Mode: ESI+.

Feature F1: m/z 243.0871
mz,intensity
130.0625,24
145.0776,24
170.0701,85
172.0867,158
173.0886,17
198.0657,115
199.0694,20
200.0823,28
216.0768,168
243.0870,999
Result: [M+H]+ of lumichrome (C12H10N4O2); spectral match. Cc1cc2nc3nc(O)nc(O)c3nc2cc1C. Elutes at 148 s.
Peak assignments: m/z 243.0870 C12H11N4O2+ (precursor); m/z 216.0768 C11H10N3O2+ (HCN lost); m/z 198.0657 C11H8N3O+ (CH3NO lost); m/z 172.0867 C10H10N3+ (C2HNO2 lost); m/z 170.0701 C10H8N3+ (C2H3NO2 lost)

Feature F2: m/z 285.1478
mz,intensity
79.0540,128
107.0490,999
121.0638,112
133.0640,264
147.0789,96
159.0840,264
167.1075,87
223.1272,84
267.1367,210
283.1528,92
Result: Composition C18H21O3+; not identified further. Elutes at 168 s.
Candidates for C18H22O4 [M+H-H2O]+, with the chance of each: 0.30 Enterodiol, OCC(Cc1cccc(O)c1)C(CO)Cc1cccc(O)c1; 0.70 something else
Peak assignments: m/z 267.1367 C18H19O2+ (H2O lost); m/z 133.0640 C9H9O+ (C9H12O2 lost); m/z 121.0638 C8H9O+ (C10H12O2 lost); m/z 107.0490 C7H7O+ (C11H14O2 lost); m/z 79.0540 C6H7+

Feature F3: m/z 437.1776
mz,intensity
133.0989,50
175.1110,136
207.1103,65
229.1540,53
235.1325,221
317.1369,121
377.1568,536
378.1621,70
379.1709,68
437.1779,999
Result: Likely formula C20H30O9 ([M+Na]+, ion C20H30NaO9+). Likely class: Carboxylic acids and derivatives. Elutes at 174 s.
Candidates for C20H30O9 [M+Na]+, with the chance of each: 0.11 C=C(CCOC(C)=O)CC1CC(OC(C)=O)C(OC(C)=O)C(CCOC(C)=O)O1; 0.09 CC(=O)OC(C)CC(CC(CC1CC2CC(CC(=O)O2)O1)OC(C)=O)OC(C)=O (in silico); 0.05 CC(=O)OC(C)CC(CC(CC1CC(OC(C)=O)C=CO1)OC(C)=O)OC(C)=O (in silico); 0.04 C=CC(CC(COC(C)=O)OC(C)=O)OC(C=C)CC(COC(C)=O)OC(C)=O; 0.71 something else
Peak assignments: m/z 437.1779 C20H30NaO9+ (precursor); m/z 379.1709 C18H28NaO7+ (C2H2O2 lost); m/z 377.1568 C18H26NaO7+ (C2H4O2 lost); m/z 317.1369 C18H21O5+ (C2H9NaO4 lost); m/z 235.1325 C14H19O3+; m/z 175.1110 C12H15O+

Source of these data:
Source: Homo sapiens
Mass spectrometer: maXis
Extract: 90% ethanol-water
Material: feces (swab extract)
Project: AMG Veg 500 09222016
